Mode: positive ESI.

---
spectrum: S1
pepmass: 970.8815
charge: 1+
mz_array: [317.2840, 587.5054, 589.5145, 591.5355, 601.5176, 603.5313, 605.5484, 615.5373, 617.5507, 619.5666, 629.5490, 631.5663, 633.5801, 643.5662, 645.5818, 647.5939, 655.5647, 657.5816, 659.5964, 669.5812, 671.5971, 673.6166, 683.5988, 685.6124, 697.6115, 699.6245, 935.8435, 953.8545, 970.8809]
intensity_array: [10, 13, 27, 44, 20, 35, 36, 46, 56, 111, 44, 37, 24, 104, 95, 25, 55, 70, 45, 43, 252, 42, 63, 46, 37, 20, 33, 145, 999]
assignment: ["C22H37O+", "C38H67O4+", null, "C38H71O4+", "C39H69O4+", null, "C39H73O4+", "C40H71O4+", "C40H73O4+", "C40H75O4+", "C41H73O4+", "C41H75O4+", "C41H77O4+", "C42H75O4+", "C42H77O4+", null, "C43H75O4+", "C43H77O4+", "C43H79O4+", "C44H77O4+", "C44H79O4+", "C44H81O4+", "C45H79O4+", "C45H81O4+", "C46H81O4+", null, "C62H111O5+", "C62H113O6+", "C62H116NO6+ precursor"]
Interpretation: Lipid: TG 59:4 (C62H112O6, [M+NH4]+). It comes off at 660 s.

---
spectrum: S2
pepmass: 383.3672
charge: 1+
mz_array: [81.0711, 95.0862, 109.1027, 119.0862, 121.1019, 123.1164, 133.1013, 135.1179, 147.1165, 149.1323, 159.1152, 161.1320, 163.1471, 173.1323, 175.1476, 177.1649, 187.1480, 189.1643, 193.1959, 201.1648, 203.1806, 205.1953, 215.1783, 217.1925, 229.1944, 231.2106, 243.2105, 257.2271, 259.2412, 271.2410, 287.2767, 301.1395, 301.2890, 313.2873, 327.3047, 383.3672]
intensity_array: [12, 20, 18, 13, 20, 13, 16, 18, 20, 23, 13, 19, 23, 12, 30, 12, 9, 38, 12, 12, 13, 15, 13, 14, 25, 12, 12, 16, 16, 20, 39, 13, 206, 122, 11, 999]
assignment: [null, "C7H11+", null, "C9H11+", "C9H13+", "C9H15+", "C10H13+", null, "C11H15+", "C11H17+", null, "C12H17+", null, "C13H17+", "C13H19+", "C13H21+", "C14H19+", "C14H21+", "C14H25+", "C15H21+", "C15H23+", "C15H25+", null, null, "C17H25+", "C17H27+", "C18H27+", "C19H29+", "C19H31+", "C20H31+", null, null, "C22H37+", null, "C24H39+", "C28H47+ precursor"]
Interpretation: The ion is C28H47+. Class: Steroids and steroid derivatives. It comes off at 662 s.

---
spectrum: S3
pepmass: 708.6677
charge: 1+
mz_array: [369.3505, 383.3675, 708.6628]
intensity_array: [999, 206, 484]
assignment: ["C27H45+", "C28H47+", "C48H86NO2+ precursor"]
Interpretation: CE 21:2, C48H82O2, [M+NH4]+; cholesteryl ester by its class-specific fragments. It comes off at 670 s.

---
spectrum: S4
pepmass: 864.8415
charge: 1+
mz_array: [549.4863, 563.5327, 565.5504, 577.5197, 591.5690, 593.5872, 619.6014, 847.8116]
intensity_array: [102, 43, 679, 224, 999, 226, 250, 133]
assignment: [null, null, null, null, "C39H75O3+", "C39H77O3+", "C41H79O3+", "C55H107O5+"]
Interpretation: Ion formula probably C55H110NO5+. It comes off at 670 s.

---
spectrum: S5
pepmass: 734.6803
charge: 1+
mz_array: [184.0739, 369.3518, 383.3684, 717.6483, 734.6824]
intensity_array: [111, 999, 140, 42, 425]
assignment: [null, "C27H45+", "C28H47+", null, "C50H88NO2+ precursor"]
Interpretation: Level 3: CE 23:3 | C50H84O2 | [M+NH4]+. Double-bond position and branching are not determined. It comes off at 673 s.

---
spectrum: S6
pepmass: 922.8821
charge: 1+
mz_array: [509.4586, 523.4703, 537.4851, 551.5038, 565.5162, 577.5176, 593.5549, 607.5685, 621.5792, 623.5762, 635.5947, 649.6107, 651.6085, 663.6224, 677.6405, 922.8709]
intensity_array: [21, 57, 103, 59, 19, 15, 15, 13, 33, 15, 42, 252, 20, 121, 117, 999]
assignment: ["C32H61O4+", "C33H63O4+", null, "C35H67O4+", null, null, null, "C39H75O4+", "C40H77O4+", null, "C41H79O4+", "C42H81O4+", null, null, null, "C58H116NO6+ precursor"]
Interpretation: Level 3: TG 55:0 | C58H112O6 | [M+NH4]+. It comes off at 683 s.

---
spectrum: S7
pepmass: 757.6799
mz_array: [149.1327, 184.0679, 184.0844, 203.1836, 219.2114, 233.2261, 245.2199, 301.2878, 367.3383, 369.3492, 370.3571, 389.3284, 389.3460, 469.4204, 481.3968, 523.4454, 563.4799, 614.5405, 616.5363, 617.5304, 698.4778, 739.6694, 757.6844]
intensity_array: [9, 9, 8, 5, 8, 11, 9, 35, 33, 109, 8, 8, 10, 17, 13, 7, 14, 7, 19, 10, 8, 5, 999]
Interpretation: No annotation. It comes off at 685 s.

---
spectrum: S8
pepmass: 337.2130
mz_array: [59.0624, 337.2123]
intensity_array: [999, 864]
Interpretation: No confident match or formula. It comes off at 688 s.

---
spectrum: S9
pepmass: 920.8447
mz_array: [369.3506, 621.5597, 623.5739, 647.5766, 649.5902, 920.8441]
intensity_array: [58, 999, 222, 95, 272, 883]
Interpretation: Not annotated. It comes off at 693 s.

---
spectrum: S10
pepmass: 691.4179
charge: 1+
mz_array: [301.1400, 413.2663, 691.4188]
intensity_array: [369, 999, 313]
assignment: ["C16H22NaO4+", "C24H38NaO4+", "C40H60NaO8+ precursor"]
Interpretation: The ion is C40H60NaO8+. It comes off at 732 s.

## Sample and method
Sample origin: Homo sapiens
Medium: delipidated serum DMEM
Material: HuH-7_Lok liver cell line cells
Treatment: BSA-oleate
Dose: 200 µM oleate for 24 h
Strain: HuH-7_Lok
Genotype: GCKR knockdown (shRNA)
Title: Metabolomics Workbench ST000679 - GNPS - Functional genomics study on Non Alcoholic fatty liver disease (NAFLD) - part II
